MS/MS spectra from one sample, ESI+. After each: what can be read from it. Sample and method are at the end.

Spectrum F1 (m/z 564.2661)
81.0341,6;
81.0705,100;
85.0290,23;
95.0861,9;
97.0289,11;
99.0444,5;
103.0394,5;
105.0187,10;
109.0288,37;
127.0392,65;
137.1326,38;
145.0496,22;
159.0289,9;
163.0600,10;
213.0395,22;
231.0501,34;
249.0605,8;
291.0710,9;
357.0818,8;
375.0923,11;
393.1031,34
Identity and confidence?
Ion C25H42NO13+, likely [M+NH4]+ of C25H38O13; structure open. Estimated probability 0.99. RT 1120 s.
Annotated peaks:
- 393.1031: C15H21O12+
- 375.0923: C15H19O11+
- 291.0710: C11H15O9+
- 249.0605: C9H13O8+
- 231.0501: C9H11O7+
- 213.0395: C9H9O6+
- 163.0600: C6H11O5+
- 159.0289: C6H7O5+
- 145.0496: C6H9O4+
- 137.1326: C10H17+
- 127.0392: C6H7O3+
- 109.0288: C6H5O2+
- 105.0187: C3H5O4+
- 103.0394: C4H7O3+
- 99.0444: C5H7O2+
- 97.0289: C5H5O2+
- 95.0861: C7H11+
- 85.0290: C4H5O2+
- 81.0705: C6H9+
- 81.0341: C5H5O+

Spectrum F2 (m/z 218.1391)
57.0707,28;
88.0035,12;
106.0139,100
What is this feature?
The ion is C10H20NO4+. Estimated probability 1.00. RT 1186 s.
Annotated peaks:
- 106.0139: C2H4NO4+
- 88.0035: C2H2NO3+
- 57.0707: C4H9+

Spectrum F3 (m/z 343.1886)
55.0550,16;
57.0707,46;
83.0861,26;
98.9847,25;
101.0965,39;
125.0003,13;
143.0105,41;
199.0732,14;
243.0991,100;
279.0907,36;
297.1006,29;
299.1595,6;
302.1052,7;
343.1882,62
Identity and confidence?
Ion C14H32O7P+, likely [M+H]+ of C14H31O7P; structure open. Estimated probability 0.93. RT 1159 s.
Candidates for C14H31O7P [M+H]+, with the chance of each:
- bis(2-butoxyethyl) 2-hydroxyethyl phosphate, CCCCOCCOP(=O)(OCCO)OCCOCCCC: 30%
- CCCCOCCOCCOP(=O)(O)OCCOCCCC (in silico): 11%
- something else: 59%
Annotated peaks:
- 343.1882: C14H32O7P+ (precursor)
- 243.0991: C8H20O6P+
- 199.0732: C6H16O5P+
- 143.0105: C2H8O5P+
- 125.0003: C2H6O4P+
- 101.0965: C6H13O+
- 98.9847: H4O4P+
- 83.0861: C6H11+
- 57.0707: C4H9+
- 55.0550: C4H7+

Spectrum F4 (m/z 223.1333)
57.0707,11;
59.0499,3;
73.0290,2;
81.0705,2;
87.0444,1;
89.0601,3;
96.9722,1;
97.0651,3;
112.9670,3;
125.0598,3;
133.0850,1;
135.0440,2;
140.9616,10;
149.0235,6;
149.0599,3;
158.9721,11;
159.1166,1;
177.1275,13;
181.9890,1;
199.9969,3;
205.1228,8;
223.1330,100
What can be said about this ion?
Ion C13H19O3+, likely [M+H]+ of C13H18O3; structure open. Estimated probability 0.92. RT 1117 s.
Annotated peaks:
- 223.1330: C13H19O3+ (precursor)
- 205.1228: C13H17O2+ (loss of H2O)
- 177.1275: C12H17O+ (loss of CH2O2)
- 159.1166: C12H15+ (loss of CH2O2 + H2O)
- 149.0599: C9H9O2+ (loss of C4H10O)
- 135.0440: C8H7O2+ (loss of C5H12O)
- 125.0598: C7H9O2+ (loss of C6H10O)
- 97.0651: C6H9O+
- 87.0444: C4H7O2+
- 81.0705: C6H9+
- 73.0290: C3H5O2+
- 59.0499: C3H7O+
- 57.0707: C4H9+

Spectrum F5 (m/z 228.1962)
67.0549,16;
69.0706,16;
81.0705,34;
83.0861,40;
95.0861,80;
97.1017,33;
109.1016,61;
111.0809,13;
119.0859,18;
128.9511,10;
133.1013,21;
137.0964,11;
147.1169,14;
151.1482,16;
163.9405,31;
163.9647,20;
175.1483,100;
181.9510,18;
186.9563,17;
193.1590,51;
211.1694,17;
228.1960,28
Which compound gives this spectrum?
The ion is C13H26NO2+. Estimated probability 1.00. RT 1163 s.
Annotated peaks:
- 228.1960: C13H26NO2+ (precursor)
- 211.1694: C13H23O2+ (loss of NH3)
- 193.1590: C13H21O+ (loss of H2O + NH3)
- 175.1483: C13H19+ (loss of 2 H2O + NH3)
- 151.1482: C11H19+ (loss of C2H7NO2)
- 147.1169: C11H15+ (loss of C2H11NO2)
- 133.1013: C10H13+ (loss of C3H13NO2)
- 119.0859: C9H11+
- 111.0809: C7H11O+
- 109.1016: C8H13+
- 97.1017: C7H13+
- 95.0861: C7H11+
- 83.0861: C6H11+
- 81.0705: C6H9+
- 69.0706: C5H9+
- 67.0549: C5H7+

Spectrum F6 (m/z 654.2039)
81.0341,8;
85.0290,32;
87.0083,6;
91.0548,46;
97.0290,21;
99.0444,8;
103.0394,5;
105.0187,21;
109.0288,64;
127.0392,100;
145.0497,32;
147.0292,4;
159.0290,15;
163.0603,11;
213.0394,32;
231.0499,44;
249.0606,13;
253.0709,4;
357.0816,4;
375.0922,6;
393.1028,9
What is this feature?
Best ion formula, uncertain: C29H36NO16+. Estimated probability 0.83. RT 1125 s.
Annotated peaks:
- 393.1028: C15H21O12+
- 375.0922: C15H19O11+
- 357.0816: C15H17O10+
- 253.0709: C12H13O6+
- 249.0606: C9H13O8+
- 231.0499: C9H11O7+
- 213.0394: C9H9O6+
- 163.0603: C6H11O5+
- 159.0290: C6H7O5+
- 147.0292: C5H7O5+
- 145.0497: C6H9O4+
- 127.0392: C6H7O3+
- 109.0288: C6H5O2+
- 105.0187: C3H5O4+
- 103.0394: C4H7O3+
- 99.0444: C5H7O2+
- 97.0290: C5H5O2+
- 91.0548: C7H7+
- 87.0083: C3H3O3+
- 85.0290: C4H5O2+
- 81.0341: C5H5O+

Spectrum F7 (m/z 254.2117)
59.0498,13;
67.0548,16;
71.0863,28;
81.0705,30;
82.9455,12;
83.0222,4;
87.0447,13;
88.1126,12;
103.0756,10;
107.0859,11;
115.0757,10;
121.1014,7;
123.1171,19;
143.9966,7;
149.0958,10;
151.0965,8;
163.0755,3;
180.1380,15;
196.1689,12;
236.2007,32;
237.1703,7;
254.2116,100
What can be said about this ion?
The ion is C15H28NO2+. Estimated probability 0.98. RT 1133 s.
Annotated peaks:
- 254.2116: C15H28NO2+ (precursor)
- 236.2007: C15H26NO+ (loss of H2O)
- 196.1689: C12H22NO+ (loss of C3H6O)
- 180.1380: C11H18NO+ (loss of C4H10O)
- 123.1171: C9H15+
- 121.1014: C9H13+
- 115.0757: C6H11O2+
- 107.0859: C8H11+
- 103.0756: C5H11O2+
- 88.1126: C5H14N+
- 87.0447: C4H7O2+
- 81.0705: C6H9+
- 71.0863: C5H11+
- 67.0548: C5H7+
- 59.0498: C3H7O+

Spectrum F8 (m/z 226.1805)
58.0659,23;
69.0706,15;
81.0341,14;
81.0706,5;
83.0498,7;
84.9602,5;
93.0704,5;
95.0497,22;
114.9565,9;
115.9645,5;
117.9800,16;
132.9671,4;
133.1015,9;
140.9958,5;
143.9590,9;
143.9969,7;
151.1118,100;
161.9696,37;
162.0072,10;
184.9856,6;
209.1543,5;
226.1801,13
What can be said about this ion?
Ion C13H24NO2+, likely [M+H]+ of C13H23NO2; structure open. Estimated probability 0.94. RT 1190 s.
Candidates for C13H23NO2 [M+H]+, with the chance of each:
- CCCCCC=CC=CC(=O)NCCCO (in silico): 14%
- something else: 86%
Annotated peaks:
- 226.1801: C13H24NO2+ (precursor)
- 209.1543: C13H21O2+ (loss of NH3)
- 151.1118: C10H15O+ (loss of C3H9NO)
- 133.1015: C10H13+ (loss of C3H11NO2)
- 95.0497: C6H7O+
- 93.0704: C7H9+
- 83.0498: C5H7O+
- 81.0706: C6H9+
- 81.0341: C5H5O+
- 69.0706: C5H9+
- 58.0659: C3H8N+

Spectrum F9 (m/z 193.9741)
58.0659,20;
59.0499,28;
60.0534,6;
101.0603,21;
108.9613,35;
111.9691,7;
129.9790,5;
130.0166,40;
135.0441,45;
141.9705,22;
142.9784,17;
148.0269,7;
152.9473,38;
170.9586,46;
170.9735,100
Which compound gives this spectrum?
Not annotated. RT 1119 s.

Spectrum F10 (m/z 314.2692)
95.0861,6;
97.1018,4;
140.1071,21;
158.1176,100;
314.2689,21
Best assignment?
The ion is C18H36NO3+. Estimated probability 1.00. RT 1154 s.
Annotated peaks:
- 314.2689: C18H36NO3+ (precursor)
- 158.1176: C8H16NO2+
- 140.1071: C8H14NO+
- 97.1018: C7H13+
- 95.0861: C7H11+

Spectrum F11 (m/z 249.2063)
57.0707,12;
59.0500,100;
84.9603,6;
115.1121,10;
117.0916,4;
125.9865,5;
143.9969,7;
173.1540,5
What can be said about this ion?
The ion is C13H29O4+. Estimated probability 1.00. RT 1097 s.
Annotated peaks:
- 173.1540: C10H21O2+ (loss of C3H8O2)
- 117.0916: C6H13O2+
- 115.1121: C7H15O+
- 59.0500: C3H7O+
- 57.0707: C4H9+

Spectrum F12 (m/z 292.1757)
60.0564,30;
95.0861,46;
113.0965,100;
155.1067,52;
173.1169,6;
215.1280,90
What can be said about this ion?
The ion is C13H26NO6+. Estimated probability 1.00. RT 1116 s.
Annotated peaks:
- 215.1280: C11H19O4+ (loss of C2H7NO2)
- 173.1169: C9H17O3+
- 155.1067: C9H15O2+
- 113.0965: C7H13O+
- 95.0861: C7H11+

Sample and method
Source: Piper auritum
Instrument: Q Exactive
Study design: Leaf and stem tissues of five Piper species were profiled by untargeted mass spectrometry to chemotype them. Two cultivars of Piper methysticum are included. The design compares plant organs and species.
Material: stem
Dataset: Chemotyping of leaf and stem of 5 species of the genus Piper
Tags: piper
Repository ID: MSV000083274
